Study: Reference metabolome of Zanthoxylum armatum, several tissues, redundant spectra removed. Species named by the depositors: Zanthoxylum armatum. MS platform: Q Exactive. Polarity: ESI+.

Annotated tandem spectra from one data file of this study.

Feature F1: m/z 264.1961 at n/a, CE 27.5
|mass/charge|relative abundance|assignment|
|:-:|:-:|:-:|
|79.055|100|C6H7+|
|246.185|75|C16H24NO+ (H2O lost)|
|107.086|68|C8H11+|
|147.117|46|C11H15+|
|72.082|36|C4H10N+|
|105.070|36|C8H9+|
|91.055|36|C7H7+|
|81.071|18|C6H9+|
|67.055|15|C5H7+|
|139.099|15||
|119.086|13|C9H11+|
|93.071|12|C7H9+|
|95.050|12|C6H7O+|
|133.101|11|C10H13+|
|149.132|9|C11H17+|
|175.112|9|C12H15O+ (C4H11NO lost)|
|71.074|9||
|55.055|8|C4H7+|
C16H26NO2+; most likely C16H25NO2 as [M+H]+. No structure assigned.
Structure candidates, most likely first: Hydroxy-alpha-sanshool, CC=CC=CC=CCCC=CC(=O)NCC(C)(C)O as [M+H]+ (0.46) | CCC(O)C=CC=CCCC=CC(=O)NCC(C)(C)O as [M+H-H2O]+ (0.03) | none of these (0.51)

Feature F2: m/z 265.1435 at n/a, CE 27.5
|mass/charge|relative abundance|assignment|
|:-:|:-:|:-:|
|107.050|100|C7H7O+|
|177.091|64|C11H13O2+ (C4H8O2 lost)|
|131.049|47|C9H7O+|
|187.076|38|C12H11O2+ (C3H10O2 lost)|
|159.081|37|C11H11O+|
|233.117|33|C14H17O3+ (CH4O lost)|
|135.081|32|C9H11O+|
|215.107|26|C14H15O2+ (CH6O2 lost)|
|113.060|25|C6H9O2+|
|131.086|17|C10H11+|
|105.070|14|C8H9+|
|122.071|11||
|81.034|10|C5H5O+|
|187.112|9|C13H15O+ (C2H6O3 lost)|
|145.065|9|C10H9O+|
|91.055|8|C7H7+|
|79.055|7|C6H7+|
|85.066|6|C5H9O+|
C15H21O4+; most likely C15H20O4 as [M+H]+. No structure assigned.
Structure candidates for C15H20O4 [M+H]+, most likely first: methyl 4-[4-(3-hydroxypropyl)phenoxy]-2-methylbut-2-enoate, COC(=O)C(C)=CCOc1ccc(CCCO)cc1 (0.42) | none of these (0.58)

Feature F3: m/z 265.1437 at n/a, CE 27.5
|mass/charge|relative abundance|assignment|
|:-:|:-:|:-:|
|119.086|100|C9H11+|
|265.144|98|C15H21O4+ (precursor)|
|135.081|94|C9H11O+|
|175.076|82|C11H11O2+ (C4H10O2 lost)|
|247.133|75|C15H19O3+ (H2O lost)|
|105.070|68|C8H9+|
|203.107|59|C13H15O2+ (C2H6O2 lost)|
|147.081|52|C10H11O+|
|121.065|50|C8H9O+|
|159.117|50|C12H15+|
|131.086|49|C10H11+|
|187.112|48|C13H15O+ (C2H6O3 lost)|
|95.050|47|C6H7O+|
|161.096|45|C11H13O+|
|201.128|44|C14H17O+ (CH2O2 + H2O lost)|
|159.081|42|C11H11O+|
|229.122|42|C15H17O2+ (2 H2O lost)|
|175.112|42|C12H15O+ (C3H6O3 lost)|
Ion formula C15H21O4+; adduct and structure open.

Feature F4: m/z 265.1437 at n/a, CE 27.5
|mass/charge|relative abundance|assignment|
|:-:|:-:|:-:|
|147.044|100|C9H7O2+|
|69.071|29|C5H9+|
|119.049|23|C8H7O+|
|233.117|9|C14H17O3+ (CH4O lost)|
|209.096|9||
|179.071|9|C10H11O3+ (C5H10O lost)|
|91.055|7|C7H7+|
|215.107|5|C14H15O2+ (CH6O2 lost)|
|87.081|4||
Ion formula C15H21O4+; adduct and structure open. Likely class: Cinnamic acids and derivatives.

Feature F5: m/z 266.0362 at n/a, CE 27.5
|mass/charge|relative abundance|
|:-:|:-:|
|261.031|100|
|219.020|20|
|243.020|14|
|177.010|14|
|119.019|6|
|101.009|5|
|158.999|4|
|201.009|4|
Unassigned.

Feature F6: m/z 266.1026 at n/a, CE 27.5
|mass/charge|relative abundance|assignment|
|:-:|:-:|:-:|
|102.056|100|C4H8NO2+|
|91.055|82|C7H7+|
|148.061|65|C5H10NO4+|
|88.040|55|C3H6NO2+|
|60.045|11|C2H6NO+|
|220.097|9|C12H14NO3+ (CH2O2 lost)|
|70.030|5|C3H4NO+|
|206.081|4||
C13H16NO5+; most likely C13H15NO5 as [M+H]+. No structure assigned. Likely class: Carboxylic acids and derivatives.

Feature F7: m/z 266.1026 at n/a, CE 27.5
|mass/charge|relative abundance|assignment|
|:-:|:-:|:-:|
|120.081|100|C8H10N+|
|206.081|77|C11H12NO3+ (C2H4O2 lost)|
|188.071|17|C11H10NO2+ (C2H6O3 lost)|
|146.060|15|C9H8NO+|
|118.066|9|C8H8N+|
|103.055|5|C8H7+|
C13H16NO5+; most likely C13H15NO5 as [M+H]+. No structure assigned.
Structure candidates for C13H15NO5 [M+H]+, most likely first: COC(=O)C(Cc1ccccc1)NC(=O)CC(=O)O (0.45) | none of these (0.55)

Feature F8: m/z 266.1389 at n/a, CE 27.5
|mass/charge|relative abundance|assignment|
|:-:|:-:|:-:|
|168.066|100|C8H10NO3+ (C6H10O lost)|
|266.139|60|C14H20NO4+ (precursor)|
|138.055|31|C7H8NO2+|
|150.055|30|C8H8NO2+|
|151.063|17|C8H9NO2+•|
|123.068|14|C7H9NO+•|
|122.060|8|C7H8NO+|
|248.129|8|C14H18NO3+ (H2O lost)|
|94.066|7|C6H8N+|
|220.133|5|C13H18NO2+ (CH2O2 lost)|
Ion formula C14H20NO4+; adduct and structure open. Likely class: Pyridines and derivatives.

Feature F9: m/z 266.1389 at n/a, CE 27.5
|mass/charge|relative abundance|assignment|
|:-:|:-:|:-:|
|177.055|100|C10H9O3+ (C4H11NO lost)|
|145.029|51|C9H5O2+|
|117.034|18|C8H5O+|
|72.082|8|C4H10N+|
|149.060|7|C9H9O2+|
|217.065|4||
|89.039|3||
Ion formula C14H20NO4+; adduct and structure open. Likely class: Cinnamic acids and derivatives.

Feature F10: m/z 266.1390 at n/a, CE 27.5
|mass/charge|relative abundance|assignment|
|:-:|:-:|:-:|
|266.139|100|C14H20NO4+ (precursor)|
|168.066|27|C8H10NO3+ (C6H10O lost)|
|150.055|18|C8H8NO2+|
|150.078|17||
|72.082|8|C4H10N+|
|220.133|5|C13H18NO2+ (CH2O2 lost)|
|248.151|4||
|248.128|4|C14H18NO3+ (H2O lost)|
|122.060|4|C7H8NO+|
|152.071|4|C8H10NO2+|
|205.110|4|C12H15NO2+•|
|94.066|3|C6H8N+|
|134.060|2|C8H8NO+|
|202.124|2|C13H16NO+ (CH2O2 + H2O lost)|
|138.055|2|C7H8NO2+|
|73.085|2||
|124.076|2|C7H10NO+|
|86.097|2|C5H12N+|
Ion formula C14H20NO4+; adduct and structure open.

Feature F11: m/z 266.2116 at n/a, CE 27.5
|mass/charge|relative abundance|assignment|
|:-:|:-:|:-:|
|248.201|100|C16H26NO+ (H2O lost)|
|81.071|43|C6H9+|
|67.055|41|C5H7+|
|93.071|33|C7H9+|
|79.055|33|C6H7+|
|107.086|30|C8H11+|
|72.082|23|C4H10N+|
|149.133|12|C11H17+|
|91.055|10|C7H7+|
|95.086|10|C7H11+|
|69.071|8|C5H9+|
|121.102|8|C9H13+|
|55.055|7|C4H7+|
|109.102|6|C8H13+|
|105.070|4||
|117.070|4||
|83.086|4||
|177.127|3||
Ion formula C16H28NO2+; adduct and structure open.

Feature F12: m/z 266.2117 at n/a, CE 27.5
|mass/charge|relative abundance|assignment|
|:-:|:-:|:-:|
|248.201|100|C16H26NO+ (H2O lost)|
|81.071|37|C6H9+|
|93.071|33|C7H9+|
|67.055|31|C5H7+|
|107.086|31|C8H11+|
|79.055|30|C6H7+|
|72.082|19|C4H10N+|
|149.133|13|C11H17+|
|95.086|10|C7H11+|
|91.055|9|C7H7+|
|69.071|7|C5H9+|
|121.102|7|C9H13+|
|55.055|5|C4H7+|
|109.102|5|C8H13+|
|177.128|5|C12H17O+ (C4H11NO lost)|
|105.070|4|C8H9+|
|117.070|4||
|266.212|4|C16H28NO2+ (precursor)|
Ion formula C16H28NO2+; adduct and structure open.

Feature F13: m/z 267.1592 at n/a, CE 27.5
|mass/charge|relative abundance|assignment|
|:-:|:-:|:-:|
|81.034|100|C5H5O+|
|267.159|72|C15H23O4+ (precursor)|
|95.050|23|C6H7O+|
|91.055|21|C7H7+|
|193.123|20|C12H17O2+ (C3H6O2 lost)|
|57.034|20|C3H5O+|
|105.070|20|C8H9+|
|119.086|17|C9H11+|
|81.071|16|C6H9+|
|79.055|16|C6H7+|
|83.086|15|C6H11+|
|67.055|14|C5H7+|
|93.070|12|C7H9+|
|175.112|11|C12H15O+ (C3H8O3 lost)|
|157.101|11|C12H13+|
|95.086|9|C7H11+|
|131.086|9|C10H11+|
|129.070|9|C10H9+|
Ion formula C15H23O4+; adduct and structure open.

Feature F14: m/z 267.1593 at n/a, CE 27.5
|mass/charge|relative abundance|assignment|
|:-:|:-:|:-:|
|81.034|100|C5H5O+|
|267.159|70|C15H23O4+ (precursor)|
|193.123|21|C12H17O2+ (C3H6O2 lost)|
|57.034|19|C3H5O+|
|95.050|18|C6H7O+|
|91.055|16|C7H7+|
|83.086|15|C6H11+|
|79.055|13|C6H7+|
|105.070|13|C8H9+|
|81.071|12|C6H9+|
|157.101|10|C12H13+|
|67.055|10|C5H7+|
|119.086|10|C9H11+|
|175.112|10|C12H15O+ (C3H8O3 lost)|
|93.070|8|C7H9+|
|111.081|8|C7H11O+|
|131.086|7|C10H11+|
|129.070|7|C10H9+|
Ion formula C15H23O4+; adduct and structure open.

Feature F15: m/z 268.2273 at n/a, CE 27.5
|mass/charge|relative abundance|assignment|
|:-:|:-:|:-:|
|250.217|100|C16H28NO+ (H2O lost)|
|81.034|64|C5H5O+|
|179.143|54|C12H19O+ (C4H11NO lost)|
|72.082|26|C4H10N+|
|95.050|23|C6H7O+|
|55.055|20|C4H7+|
|97.102|16|C7H13+|
|53.040|15|C4H5+|
|79.055|14|C6H7+|
|95.086|13|C7H11+|
|67.055|10|C5H7+|
|81.071|10|C6H9+|
|268.227|8|C16H30NO2+ (precursor)|
|119.086|7|C9H11+|
|83.050|6|C5H7O+|
|93.071|6|C7H9+|
|69.071|6|C5H9+|
|107.086|5|C8H11+|
Ion formula C16H30NO2+; adduct and structure open. Likely class: Fatty Acyls.

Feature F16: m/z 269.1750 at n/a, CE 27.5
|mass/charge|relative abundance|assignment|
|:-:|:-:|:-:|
|81.071|100|C6H9+|
|269.175|85|C15H25O4+ (precursor)|
|67.055|80|C5H7+|
|93.071|75|C7H9+|
|79.055|48|C6H7+|
|149.133|45|C11H17+|
|107.086|36|C8H11+|
|159.117|33|C12H15+|
|91.055|31|C7H7+|
|57.034|30|C3H5O+|
|69.071|26|C5H9+|
|95.086|25|C7H11+|
|55.055|22|C4H7+|
|121.102|21|C9H13+|
|83.086|20|C6H11+|
|177.128|20|C12H17O+ (C3H8O3 lost)|
|195.138|18|C12H19O2+ (C3H6O2 lost)|
|97.065|16|C6H9O+|
Ion formula C15H25O4+; adduct and structure open.

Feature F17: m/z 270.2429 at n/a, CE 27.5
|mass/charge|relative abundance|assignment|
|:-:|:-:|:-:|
|270.243|100|C16H32NO2+ (precursor)|
|57.071|55|C4H9+|
|74.097|54|C4H12N+|
|252.233|42|C16H30NO+ (H2O lost)|
|95.086|28|C7H11+|
|81.071|23|C6H9+|
|69.071|13|C5H9+|
|55.055|10|C4H7+|
|67.055|10|C5H7+|
|137.133|9|C10H17+|
|97.102|8|C7H13+|
|83.086|8|C6H11+|
|227.070|7||
|142.123|5|C8H16NO+|
|255.066|4||
|155.143|4|C10H19O+|
|100.076|4|C5H10NO+|
|72.082|3|C4H10N+|
Ion formula C16H32NO2+; adduct and structure open.

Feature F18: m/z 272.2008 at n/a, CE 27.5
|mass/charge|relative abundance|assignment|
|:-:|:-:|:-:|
|165.115|100|C10H15NO+•|
|79.055|95|C6H7+|
|66.047|51||
|107.086|48|C8H11+|
|71.074|45||
|272.201|44|C18H26NO+ (precursor)|
|91.055|40|C7H7+|
|94.042|31|C6H6O+•|
|131.086|29|C10H11+|
|117.070|26|C9H9+|
|67.055|25|C5H7+|
|95.050|24|C6H7O+|
|72.082|24|C4H10N+|
|105.070|23|C8H9+|
|93.071|21|C7H9+|
|133.101|19|C10H13+|
|173.132|14|C13H17+ (C5H9NO lost)|
|145.101|14|C11H13+|
Ion formula C18H26NO+; adduct and structure open.
Structure candidates, most likely first: Dehydro-gamma-sanshool, C=C(C)CNC(=O)C=CC=CCCC=CC=CC=CC as [M+H]+ (0.25) | Hydroxy-gamma-sanshool, CC=CC=CC=CCCC=CC=CC(=O)NCC(C)(C)O as [M+H-H2O]+ (0.09) | none of these (0.66)

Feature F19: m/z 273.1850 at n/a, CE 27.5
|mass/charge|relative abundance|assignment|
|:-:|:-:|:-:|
|273.185|100|C18H25O2+ (precursor)|
|217.122|52|C14H17O2+ (C4H8 lost)|
|69.071|16|C5H9+|
|185.096|15|C13H13O+ (C5H12O lost)|
|199.112|12|C14H15O+ (C4H10O lost)|
|175.076|11|C11H11O2+ (C7H14 lost)|
|157.101|11|C12H13+|
|203.107|10|C13H15O2+ (C5H10 lost)|
|171.081|8|C12H11O+|
|230.130|8|C15H18O2+•|
|187.075|8|C12H11O2+ (C6H14 lost)|
|231.138|8|C15H19O2+ (C3H6 lost)|
|189.091|7|C12H13O2+ (C6H12 lost)|
|157.065|7|C11H9O+|
|142.078|6|C11H10+•|
|129.070|6|C10H9+|
|215.106|5|C14H15O2+ (C4H10 lost)|
|174.067|5||
Ion formula C18H25O2+; adduct and structure open.

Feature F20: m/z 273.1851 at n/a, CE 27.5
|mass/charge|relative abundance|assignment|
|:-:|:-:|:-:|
|273.185|100|C18H25O2+ (precursor)|
|217.123|58|C14H17O2+ (C4H8 lost)|
|187.076|37|C12H11O2+ (C6H14 lost)|
|69.071|26|C5H9+|
|243.138|21|C16H19O2+ (C2H6 lost)|
|255.138|20||
|175.076|18|C11H11O2+ (C7H14 lost)|
|203.107|17|C13H15O2+ (C5H10 lost)|
|185.096|16|C13H13O+ (C5H12O lost)|
|199.112|11|C14H15O+ (C4H10O lost)|
|189.091|11|C12H13O2+ (C6H12 lost)|
|205.122|11|C13H17O2+ (C5H8 lost)|
|157.102|9|C12H13+|
|171.081|9|C12H11O+|
|217.089|9||
|157.065|8|C11H9O+|
|230.131|7|C15H18O2+•|
|231.138|7|C15H19O2+ (C3H6 lost)|
Ion formula C18H25O2+; adduct and structure open.
